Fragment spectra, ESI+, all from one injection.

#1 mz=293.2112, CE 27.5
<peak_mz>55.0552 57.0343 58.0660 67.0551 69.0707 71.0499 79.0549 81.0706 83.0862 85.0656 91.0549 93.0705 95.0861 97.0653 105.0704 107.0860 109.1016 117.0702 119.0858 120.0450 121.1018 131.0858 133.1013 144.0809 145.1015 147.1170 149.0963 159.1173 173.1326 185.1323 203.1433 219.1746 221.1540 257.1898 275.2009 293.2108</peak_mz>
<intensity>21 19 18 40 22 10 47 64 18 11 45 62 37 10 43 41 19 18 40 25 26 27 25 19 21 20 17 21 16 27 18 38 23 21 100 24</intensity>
Composition C18H29O3+; not identified further. Confidence 0.99.
Annotated peaks: 55.0552 C4H7+; 57.0343 C3H5O+; 67.0551 C5H7+; 69.0707 C5H9+; 71.0499 C4H7O+; 79.0549 C6H7+; 81.0706 C6H9+; 83.0862 C6H11+; 85.0656 C5H9O+; 91.0549 C7H7+; 93.0705 C7H9+; 95.0861 C7H11+; 97.0653 C6H9O+; 105.0704 C8H9+; 107.0860 C8H11+; 109.1016 C8H13+; 117.0702 C9H9+; 119.0858 C9H11+; 121.1018 C9H13+; 131.0858 C10H11+; 133.1013 C10H13+; 145.1015 C11H13+; 147.1170 C11H15+; 149.0963 C10H13O+; 159.1173 C12H15+; 173.1326 C13H17+; 203.1433 C14H19O+; 219.1746 C15H23O+; 221.1540 C14H21O2+; 257.1898 C18H25O+; 275.2009 C18H27O2+; 293.2108 precursor

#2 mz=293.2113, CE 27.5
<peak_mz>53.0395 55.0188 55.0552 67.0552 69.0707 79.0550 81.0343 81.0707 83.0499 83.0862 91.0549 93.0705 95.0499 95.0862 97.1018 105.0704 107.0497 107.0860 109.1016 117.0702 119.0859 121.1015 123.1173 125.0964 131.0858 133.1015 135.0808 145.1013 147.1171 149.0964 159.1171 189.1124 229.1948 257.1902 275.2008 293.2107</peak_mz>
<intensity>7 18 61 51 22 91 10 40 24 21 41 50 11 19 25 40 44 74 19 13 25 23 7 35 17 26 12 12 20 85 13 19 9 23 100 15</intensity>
Composition C18H29O3+; not identified further. Class: Fatty Acyls. Confidence 1.00.
Annotated peaks: 53.0395 C4H5+; 55.0188 C3H3O+; 55.0552 C4H7+; 67.0552 C5H7+; 69.0707 C5H9+; 79.0550 C6H7+; 81.0343 C5H5O+; 81.0707 C6H9+; 83.0499 C5H7O+; 83.0862 C6H11+; 91.0549 C7H7+; 93.0705 C7H9+; 95.0499 C6H7O+; 95.0862 C7H11+; 97.1018 C7H13+; 105.0704 C8H9+; 107.0497 C7H7O+; 107.0860 C8H11+; 109.1016 C8H13+; 117.0702 C9H9+; 119.0859 C9H11+; 121.1015 C9H13+; 123.1173 C9H15+; 125.0964 C8H13O+; 131.0858 C10H11+; 133.1015 C10H13+; 135.0808 C9H11O+; 145.1013 C11H13+; 147.1171 C11H15+; 149.0964 C10H13O+; 159.1171 C12H15+; 229.1948 C17H25+; 257.1902 C18H25O+; 275.2008 C18H27O2+; 293.2107 precursor

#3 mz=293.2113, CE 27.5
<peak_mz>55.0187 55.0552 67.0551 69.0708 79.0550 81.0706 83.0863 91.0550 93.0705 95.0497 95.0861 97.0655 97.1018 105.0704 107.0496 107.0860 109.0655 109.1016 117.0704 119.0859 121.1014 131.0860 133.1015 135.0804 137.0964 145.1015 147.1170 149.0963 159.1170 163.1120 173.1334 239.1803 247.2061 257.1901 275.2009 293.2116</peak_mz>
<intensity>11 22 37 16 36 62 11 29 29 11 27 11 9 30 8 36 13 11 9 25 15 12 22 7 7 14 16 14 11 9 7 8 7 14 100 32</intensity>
Composition C18H29O3+; not identified further. Confidence 1.00.
Annotated peaks: 55.0187 C3H3O+; 55.0552 C4H7+; 67.0551 C5H7+; 69.0708 C5H9+; 79.0550 C6H7+; 81.0706 C6H9+; 83.0863 C6H11+; 91.0550 C7H7+; 93.0705 C7H9+; 95.0497 C6H7O+; 95.0861 C7H11+; 97.0655 C6H9O+; 97.1018 C7H13+; 105.0704 C8H9+; 107.0496 C7H7O+; 107.0860 C8H11+; 109.0655 C7H9O+; 109.1016 C8H13+; 117.0704 C9H9+; 119.0859 C9H11+; 121.1014 C9H13+; 131.0860 C10H11+; 133.1015 C10H13+; 135.0804 C9H11O+; 137.0964 C9H13O+; 145.1015 C11H13+; 147.1170 C11H15+; 149.0963 C10H13O+; 159.1170 C12H15+; 163.1120 C11H15O+; 173.1334 C13H17+; 239.1803 C18H23+; 247.2061 C17H27O+; 257.1901 C18H25O+; 275.2009 C18H27O2+; 293.2116 precursor

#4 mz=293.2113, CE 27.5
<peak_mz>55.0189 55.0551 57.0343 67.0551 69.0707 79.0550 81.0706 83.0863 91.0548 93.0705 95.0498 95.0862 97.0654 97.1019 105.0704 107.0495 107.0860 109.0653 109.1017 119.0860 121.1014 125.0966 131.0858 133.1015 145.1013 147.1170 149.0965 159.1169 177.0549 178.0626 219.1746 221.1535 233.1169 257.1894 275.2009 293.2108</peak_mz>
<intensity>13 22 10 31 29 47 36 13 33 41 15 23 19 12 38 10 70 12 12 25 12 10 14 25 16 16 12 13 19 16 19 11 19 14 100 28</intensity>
C18H29O3+; most likely C18H28O3 as [M+H]+. No structure assigned. Confidence 0.80.
Annotated peaks: 55.0189 C3H3O+; 55.0551 C4H7+; 57.0343 C3H5O+; 67.0551 C5H7+; 69.0707 C5H9+; 79.0550 C6H7+; 81.0706 C6H9+; 83.0863 C6H11+; 91.0548 C7H7+; 93.0705 C7H9+; 95.0498 C6H7O+; 95.0862 C7H11+; 97.0654 C6H9O+; 97.1019 C7H13+; 105.0704 C8H9+; 107.0495 C7H7O+; 107.0860 C8H11+; 109.0653 C7H9O+; 109.1017 C8H13+; 119.0860 C9H11+; 121.1014 C9H13+; 125.0966 C8H13O+; 131.0858 C10H11+; 133.1015 C10H13+; 145.1013 C11H13+; 147.1170 C11H15+; 149.0965 C10H13O+; 159.1169 C12H15+; 219.1746 C15H23O+; 221.1535 C14H21O2+; 275.2009 C18H27O2+; 293.2108 precursor

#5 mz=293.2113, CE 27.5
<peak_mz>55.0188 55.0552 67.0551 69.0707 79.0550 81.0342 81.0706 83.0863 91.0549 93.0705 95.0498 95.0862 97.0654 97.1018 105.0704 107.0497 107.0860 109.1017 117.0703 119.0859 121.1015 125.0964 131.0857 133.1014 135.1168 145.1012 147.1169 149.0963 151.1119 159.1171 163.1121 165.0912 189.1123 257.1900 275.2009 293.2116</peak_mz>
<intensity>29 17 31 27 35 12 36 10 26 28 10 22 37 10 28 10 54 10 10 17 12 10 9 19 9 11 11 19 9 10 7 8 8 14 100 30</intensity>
Composition C18H29O3+; not identified further. Class: Fatty Acyls. Confidence 1.00.
Annotated peaks: 55.0188 C3H3O+; 55.0552 C4H7+; 67.0551 C5H7+; 69.0707 C5H9+; 79.0550 C6H7+; 81.0342 C5H5O+; 81.0706 C6H9+; 83.0863 C6H11+; 91.0549 C7H7+; 93.0705 C7H9+; 95.0498 C6H7O+; 95.0862 C7H11+; 97.0654 C6H9O+; 97.1018 C7H13+; 105.0704 C8H9+; 107.0497 C7H7O+; 107.0860 C8H11+; 109.1017 C8H13+; 117.0703 C9H9+; 119.0859 C9H11+; 121.1015 C9H13+; 125.0964 C8H13O+; 131.0857 C10H11+; 133.1014 C10H13+; 135.1168 C10H15+; 145.1012 C11H13+; 147.1169 C11H15+; 149.0963 C10H13O+; 151.1119 C10H15O+; 159.1171 C12H15+; 163.1121 C11H15O+; 165.0912 C10H13O2+; 257.1900 C18H25O+; 275.2009 C18H27O2+; 293.2116 precursor

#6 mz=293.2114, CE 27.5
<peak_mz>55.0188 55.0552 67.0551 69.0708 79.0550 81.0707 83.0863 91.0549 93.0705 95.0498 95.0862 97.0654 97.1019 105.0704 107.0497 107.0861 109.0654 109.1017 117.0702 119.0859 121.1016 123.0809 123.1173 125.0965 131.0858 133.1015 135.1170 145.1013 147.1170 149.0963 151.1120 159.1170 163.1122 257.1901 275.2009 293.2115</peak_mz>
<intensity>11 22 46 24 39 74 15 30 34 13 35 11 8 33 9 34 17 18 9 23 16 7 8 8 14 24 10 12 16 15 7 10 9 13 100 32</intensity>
Composition C18H29O3+; not identified further. Class: Fatty Acyls. Confidence 1.00.
Annotated peaks: 55.0188 C3H3O+; 55.0552 C4H7+; 67.0551 C5H7+; 69.0708 C5H9+; 79.0550 C6H7+; 81.0707 C6H9+; 83.0863 C6H11+; 91.0549 C7H7+; 93.0705 C7H9+; 95.0498 C6H7O+; 95.0862 C7H11+; 97.0654 C6H9O+; 97.1019 C7H13+; 105.0704 C8H9+; 107.0497 C7H7O+; 107.0861 C8H11+; 109.0654 C7H9O+; 109.1017 C8H13+; 117.0702 C9H9+; 119.0859 C9H11+; 121.1016 C9H13+; 123.0809 C8H11O+; 123.1173 C9H15+; 125.0965 C8H13O+; 131.0858 C10H11+; 133.1015 C10H13+; 135.1170 C10H15+; 145.1013 C11H13+; 147.1170 C11H15+; 149.0963 C10H13O+; 151.1120 C10H15O+; 159.1170 C12H15+; 163.1122 C11H15O+; 257.1901 C18H25O+; 275.2009 C18H27O2+; 293.2115 precursor

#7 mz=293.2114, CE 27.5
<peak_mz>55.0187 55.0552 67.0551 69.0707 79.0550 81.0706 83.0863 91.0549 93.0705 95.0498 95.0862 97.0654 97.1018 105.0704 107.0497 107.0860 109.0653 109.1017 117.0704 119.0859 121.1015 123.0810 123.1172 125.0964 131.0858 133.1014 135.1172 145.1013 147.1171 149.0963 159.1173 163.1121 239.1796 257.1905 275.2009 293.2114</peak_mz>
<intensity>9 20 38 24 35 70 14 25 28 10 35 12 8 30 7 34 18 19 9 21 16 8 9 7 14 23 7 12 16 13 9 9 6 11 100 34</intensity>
Composition C18H29O3+; not identified further. Confidence 1.00.
Annotated peaks: 55.0187 C3H3O+; 55.0552 C4H7+; 67.0551 C5H7+; 69.0707 C5H9+; 79.0550 C6H7+; 81.0706 C6H9+; 83.0863 C6H11+; 91.0549 C7H7+; 93.0705 C7H9+; 95.0498 C6H7O+; 95.0862 C7H11+; 97.0654 C6H9O+; 97.1018 C7H13+; 105.0704 C8H9+; 107.0497 C7H7O+; 107.0860 C8H11+; 109.0653 C7H9O+; 109.1017 C8H13+; 117.0704 C9H9+; 119.0859 C9H11+; 121.1015 C9H13+; 123.0810 C8H11O+; 123.1172 C9H15+; 125.0964 C8H13O+; 131.0858 C10H11+; 133.1014 C10H13+; 135.1172 C10H15+; 145.1013 C11H13+; 147.1171 C11H15+; 149.0963 C10H13O+; 159.1173 C12H15+; 163.1121 C11H15O+; 239.1796 C18H23+; 257.1905 C18H25O+; 275.2009 C18H27O2+; 293.2114 precursor

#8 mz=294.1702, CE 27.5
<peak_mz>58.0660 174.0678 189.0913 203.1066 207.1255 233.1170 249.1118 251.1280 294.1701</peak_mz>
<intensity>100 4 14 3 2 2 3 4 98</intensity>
Composition C16H24NO4+; not identified further. Confidence 0.96.
Structure candidates, most likely first: 0.11 COc1cc2c(cc1OC)C(CCC(=O)O)[N+](C)(C)CC2 as [M]+ (in silico); 0.09 CCN1CCc2cc(OC)c(OC)cc2C1CCC(=O)O as [M+H]+; 0.03 COC(=O)CC1c2cc(OC)c(OC)cc2CC[N+]1(C)C as [M]+ (in silico); 0.77 something else
Annotated peaks: 58.0660 C3H8N+; 189.0913 C12H13O2+; 294.1701 precursor

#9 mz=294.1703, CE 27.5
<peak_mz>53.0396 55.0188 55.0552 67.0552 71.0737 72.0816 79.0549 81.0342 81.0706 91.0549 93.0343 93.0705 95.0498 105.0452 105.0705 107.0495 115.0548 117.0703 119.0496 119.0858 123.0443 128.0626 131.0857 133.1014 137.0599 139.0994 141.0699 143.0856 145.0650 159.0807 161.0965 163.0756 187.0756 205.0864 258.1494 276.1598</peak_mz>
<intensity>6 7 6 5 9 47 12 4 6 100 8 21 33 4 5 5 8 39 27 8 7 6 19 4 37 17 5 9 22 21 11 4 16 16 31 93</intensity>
Composition C16H24NO4+; not identified further. Confidence 1.00.
Annotated peaks: 53.0396 C4H5+; 55.0188 C3H3O+; 55.0552 C4H7+; 67.0552 C5H7+; 72.0816 C4H10N+; 79.0549 C6H7+; 81.0706 C6H9+; 91.0549 C7H7+; 93.0343 C6H5O+; 93.0705 C7H9+; 95.0498 C6H7O+; 105.0705 C8H9+; 107.0495 C7H7O+; 115.0548 C9H7+; 117.0703 C9H9+; 119.0496 C8H7O+; 119.0858 C9H11+; 123.0443 C7H7O2+; 131.0857 C10H11+; 133.1014 C10H13+; 137.0599 C8H9O2+; 141.0699 C11H9+; 143.0856 C11H11+; 145.0650 C10H9O+; 159.0807 C11H11O+; 161.0965 C11H13O+; 163.0756 C10H11O2+; 205.0864 C12H13O3+; 258.1494 C16H20NO2+; 276.1598 C16H22NO3+

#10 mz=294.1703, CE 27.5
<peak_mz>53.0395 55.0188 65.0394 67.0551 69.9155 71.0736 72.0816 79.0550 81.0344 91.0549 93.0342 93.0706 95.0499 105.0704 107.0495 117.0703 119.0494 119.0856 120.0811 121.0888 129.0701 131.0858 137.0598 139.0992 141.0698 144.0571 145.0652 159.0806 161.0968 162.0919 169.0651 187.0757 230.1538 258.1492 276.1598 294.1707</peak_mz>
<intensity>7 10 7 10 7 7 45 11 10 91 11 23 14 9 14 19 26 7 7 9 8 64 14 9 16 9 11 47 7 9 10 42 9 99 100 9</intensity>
Composition C16H24NO4+; not identified further. Confidence 1.00.
Annotated peaks: 53.0395 C4H5+; 55.0188 C3H3O+; 65.0394 C5H5+; 67.0551 C5H7+; 72.0816 C4H10N+; 79.0550 C6H7+; 81.0344 C5H5O+; 91.0549 C7H7+; 93.0342 C6H5O+; 93.0706 C7H9+; 95.0499 C6H7O+; 105.0704 C8H9+; 107.0495 C7H7O+; 117.0703 C9H9+; 119.0494 C8H7O+; 119.0856 C9H11+; 120.0811 C8H10N+; 129.0701 C10H9+; 131.0858 C10H11+; 137.0598 C8H9O2+; 141.0698 C11H9+; 145.0652 C10H9O+; 159.0806 C11H11O+; 161.0968 C11H13O+; 162.0919 C10H12NO+; 230.1538 C15H20NO+; 258.1492 C16H20NO2+; 276.1598 C16H22NO3+; 294.1707 precursor

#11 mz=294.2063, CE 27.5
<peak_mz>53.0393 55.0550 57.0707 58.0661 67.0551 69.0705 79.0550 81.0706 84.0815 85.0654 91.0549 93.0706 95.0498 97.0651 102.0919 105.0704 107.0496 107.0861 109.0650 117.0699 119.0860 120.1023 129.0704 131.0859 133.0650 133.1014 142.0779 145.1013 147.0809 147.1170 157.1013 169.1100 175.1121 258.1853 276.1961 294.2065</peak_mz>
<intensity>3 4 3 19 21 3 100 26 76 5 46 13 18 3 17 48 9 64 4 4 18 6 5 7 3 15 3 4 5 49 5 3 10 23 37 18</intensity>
C17H28NO3+; most likely C17H27NO3 as [M+H]+. No structure assigned. Confidence 0.93.
Structure candidates for C17H27NO3 [M+H]+, most likely first: 0.18 CC=CC=CC=CCCC=CC(=O)NCC(C)(O)C(C)O (in silico); 0.82 something else
Annotated peaks: 58.0661 C3H8N+; 67.0551 C5H7+; 79.0550 C6H7+; 81.0706 C6H9+; 84.0815 C5H10N+; 85.0654 C5H9O+; 91.0549 C7H7+; 93.0706 C7H9+; 95.0498 C6H7O+; 102.0919 C5H12NO+; 105.0704 C8H9+; 107.0496 C7H7O+; 107.0861 C8H11+; 119.0860 C9H11+; 120.1023 C5H14NO2+; 129.0704 C10H9+; 131.0859 C10H11+; 133.1014 C10H13+; 147.0809 C10H11O+; 147.1170 C11H15+; 157.1013 C12H13+; 175.1121 C12H15O+; 258.1853 C17H24NO+; 276.1961 C17H26NO2+; 294.2065 precursor

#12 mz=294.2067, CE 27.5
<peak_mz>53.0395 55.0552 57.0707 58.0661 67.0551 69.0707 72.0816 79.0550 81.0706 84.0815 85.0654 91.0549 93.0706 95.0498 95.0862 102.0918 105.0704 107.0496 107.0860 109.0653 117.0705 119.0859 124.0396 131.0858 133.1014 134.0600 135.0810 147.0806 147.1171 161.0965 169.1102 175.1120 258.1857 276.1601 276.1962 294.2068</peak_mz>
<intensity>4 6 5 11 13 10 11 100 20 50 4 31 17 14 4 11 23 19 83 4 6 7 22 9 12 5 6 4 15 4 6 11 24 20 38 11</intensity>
Composition C17H28NO3+; not identified further. Confidence 1.00.
Annotated peaks: 53.0395 C4H5+; 55.0552 C4H7+; 57.0707 C4H9+; 58.0661 C3H8N+; 67.0551 C5H7+; 69.0707 C5H9+; 72.0816 C4H10N+; 79.0550 C6H7+; 81.0706 C6H9+; 84.0815 C5H10N+; 85.0654 C5H9O+; 91.0549 C7H7+; 93.0706 C7H9+; 95.0498 C6H7O+; 102.0918 C5H12NO+; 105.0704 C8H9+; 107.0496 C7H7O+; 107.0860 C8H11+; 109.0653 C7H9O+; 117.0705 C9H9+; 119.0859 C9H11+; 124.0396 C6H6NO2+; 131.0858 C10H11+; 133.1014 C10H13+; 134.0600 C8H8NO+; 135.0810 C9H11O+; 147.0806 C10H11O+; 147.1171 C11H15+; 161.0965 C11H13O+; 175.1120 C12H15O+; 258.1857 C17H24NO+; 276.1962 C17H26NO2+; 294.2068 precursor

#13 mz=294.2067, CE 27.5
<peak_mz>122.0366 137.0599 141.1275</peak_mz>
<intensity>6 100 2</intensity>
Composition C17H28NO3+; not identified further. Confidence 1.00.
Annotated peaks: 137.0599 C8H9O2+

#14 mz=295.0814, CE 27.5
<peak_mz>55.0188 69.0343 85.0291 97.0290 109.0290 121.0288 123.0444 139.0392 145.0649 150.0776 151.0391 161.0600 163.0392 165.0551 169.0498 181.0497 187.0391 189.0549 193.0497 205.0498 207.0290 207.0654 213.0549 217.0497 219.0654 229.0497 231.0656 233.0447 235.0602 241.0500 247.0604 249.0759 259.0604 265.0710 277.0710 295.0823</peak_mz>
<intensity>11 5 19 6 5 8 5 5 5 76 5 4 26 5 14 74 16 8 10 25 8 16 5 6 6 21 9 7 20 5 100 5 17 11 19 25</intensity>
Composition C14H15O7+; not identified further. Confidence 1.00.
Annotated peaks: 55.0188 C3H3O+; 69.0343 C4H5O+; 85.0291 C4H5O2+; 97.0290 C5H5O2+; 109.0290 C6H5O2+; 121.0288 C7H5O2+; 123.0444 C7H7O2+; 139.0392 C7H7O3+; 145.0649 C10H9O+; 151.0391 C8H7O3+; 161.0600 C10H9O2+; 163.0392 C9H7O3+; 165.0551 C9H9O3+; 169.0498 C8H9O4+; 181.0497 C9H9O4+; 187.0391 C11H7O3+; 189.0549 C11H9O3+; 193.0497 C10H9O4+; 205.0498 C11H9O4+; 207.0290 C10H7O5+; 207.0654 C11H11O4+; 213.0549 C13H9O3+; 217.0497 C12H9O4+; 219.0654 C12H11O4+; 229.0497 C13H9O4+; 231.0656 C13H11O4+; 233.0447 C12H9O5+; 235.0602 C12H11O5+; 241.0500 C14H9O4+; 247.0604 C13H11O5+; 249.0759 C13H13O5+; 259.0604 C14H11O5+; 265.0710 C13H13O6+; 277.0710 C14H13O6+; 295.0823 precursor

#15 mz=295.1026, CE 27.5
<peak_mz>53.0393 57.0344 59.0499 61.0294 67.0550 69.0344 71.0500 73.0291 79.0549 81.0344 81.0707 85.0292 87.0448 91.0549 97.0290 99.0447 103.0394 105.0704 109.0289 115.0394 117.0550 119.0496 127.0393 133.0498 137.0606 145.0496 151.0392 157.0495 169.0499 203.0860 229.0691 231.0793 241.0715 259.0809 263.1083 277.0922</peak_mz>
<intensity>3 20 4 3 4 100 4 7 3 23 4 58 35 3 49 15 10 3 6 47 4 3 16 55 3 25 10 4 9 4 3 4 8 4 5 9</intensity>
Composition C11H19O9+; not identified further. Confidence 1.00.
Annotated peaks: 57.0344 C3H5O+; 67.0550 C5H7+; 69.0344 C4H5O+; 73.0291 C3H5O2+; 81.0344 C5H5O+; 81.0707 C6H9+; 85.0292 C4H5O2+; 87.0448 C4H7O2+; 97.0290 C5H5O2+; 99.0447 C5H7O2+; 103.0394 C4H7O3+; 109.0289 C6H5O2+; 115.0394 C5H7O3+; 127.0393 C6H7O3+; 133.0498 C5H9O4+; 145.0496 C6H9O4+; 151.0392 C8H7O3+; 157.0495 C7H9O4+; 169.0499 C8H9O4+; 241.0715 C11H13O6+; 277.0922 C11H17O8+

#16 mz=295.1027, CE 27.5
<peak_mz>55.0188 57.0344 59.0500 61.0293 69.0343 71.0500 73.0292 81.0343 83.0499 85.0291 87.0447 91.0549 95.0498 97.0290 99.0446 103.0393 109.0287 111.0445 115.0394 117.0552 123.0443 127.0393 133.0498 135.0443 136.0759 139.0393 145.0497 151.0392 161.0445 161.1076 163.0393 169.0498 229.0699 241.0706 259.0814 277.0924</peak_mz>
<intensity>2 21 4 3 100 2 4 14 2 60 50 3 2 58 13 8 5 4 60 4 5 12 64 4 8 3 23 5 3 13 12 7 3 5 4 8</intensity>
Composition C11H19O9+; not identified further. Confidence 1.00.
Annotated peaks: 57.0344 C3H5O+; 69.0343 C4H5O+; 73.0292 C3H5O2+; 81.0343 C5H5O+; 85.0291 C4H5O2+; 87.0447 C4H7O2+; 97.0290 C5H5O2+; 99.0446 C5H7O2+; 103.0393 C4H7O3+; 109.0287 C6H5O2+; 115.0394 C5H7O3+; 123.0443 C7H7O2+; 127.0393 C6H7O3+; 133.0498 C5H9O4+; 145.0497 C6H9O4+; 151.0392 C8H7O3+; 163.0393 C9H7O3+; 169.0498 C8H9O4+; 241.0706 C11H13O6+; 277.0924 C11H17O8+

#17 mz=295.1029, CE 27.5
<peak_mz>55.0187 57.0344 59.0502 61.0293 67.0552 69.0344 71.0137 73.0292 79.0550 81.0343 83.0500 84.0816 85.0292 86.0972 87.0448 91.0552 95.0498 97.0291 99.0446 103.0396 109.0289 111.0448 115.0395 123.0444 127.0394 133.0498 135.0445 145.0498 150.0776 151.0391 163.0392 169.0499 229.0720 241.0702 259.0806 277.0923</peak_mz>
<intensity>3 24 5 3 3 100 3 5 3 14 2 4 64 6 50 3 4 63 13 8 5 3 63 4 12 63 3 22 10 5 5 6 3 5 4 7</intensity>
Composition C11H19O9+; not identified further. Confidence 1.00.
Annotated peaks: 57.0344 C3H5O+; 59.0502 C3H7O+; 69.0344 C4H5O+; 73.0292 C3H5O2+; 81.0343 C5H5O+; 85.0292 C4H5O2+; 87.0448 C4H7O2+; 97.0291 C5H5O2+; 99.0446 C5H7O2+; 103.0396 C4H7O3+; 109.0289 C6H5O2+; 115.0395 C5H7O3+; 127.0394 C6H7O3+; 133.0498 C5H9O4+; 145.0498 C6H9O4+; 151.0391 C8H7O3+; 163.0392 C9H7O3+; 169.0499 C8H9O4+; 277.0923 C11H17O8+

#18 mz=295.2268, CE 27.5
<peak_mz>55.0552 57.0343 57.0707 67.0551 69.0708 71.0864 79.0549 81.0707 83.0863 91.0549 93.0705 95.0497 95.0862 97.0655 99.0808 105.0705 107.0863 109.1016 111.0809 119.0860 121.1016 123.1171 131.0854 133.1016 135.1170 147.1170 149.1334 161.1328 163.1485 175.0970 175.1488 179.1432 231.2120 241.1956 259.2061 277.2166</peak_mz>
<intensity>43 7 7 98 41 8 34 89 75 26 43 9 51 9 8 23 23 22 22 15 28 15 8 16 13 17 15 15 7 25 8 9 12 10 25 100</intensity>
Composition C18H31O3+; not identified further. Confidence 1.00.
Annotated peaks: 55.0552 C4H7+; 57.0343 C3H5O+; 57.0707 C4H9+; 67.0551 C5H7+; 69.0708 C5H9+; 71.0864 C5H11+; 79.0549 C6H7+; 81.0707 C6H9+; 83.0863 C6H11+; 91.0549 C7H7+; 93.0705 C7H9+; 95.0497 C6H7O+; 95.0862 C7H11+; 97.0655 C6H9O+; 99.0808 C6H11O+; 105.0705 C8H9+; 107.0863 C8H11+; 109.1016 C8H13+; 111.0809 C7H11O+; 119.0860 C9H11+; 121.1016 C9H13+; 123.1171 C9H15+; 131.0854 C10H11+; 133.1016 C10H13+; 135.1170 C10H15+; 147.1170 C11H15+; 149.1334 C11H17+; 161.1328 C12H17+; 163.1485 C12H19+; 175.1488 C13H19+; 179.1432 C12H19O+; 231.2120 C17H27+; 241.1956 C18H25+; 259.2061 C18H27O+; 277.2166 C18H29O2+

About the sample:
Species named by the depositors: Zanthoxylum armatum
MS platform: Q Exactive
Data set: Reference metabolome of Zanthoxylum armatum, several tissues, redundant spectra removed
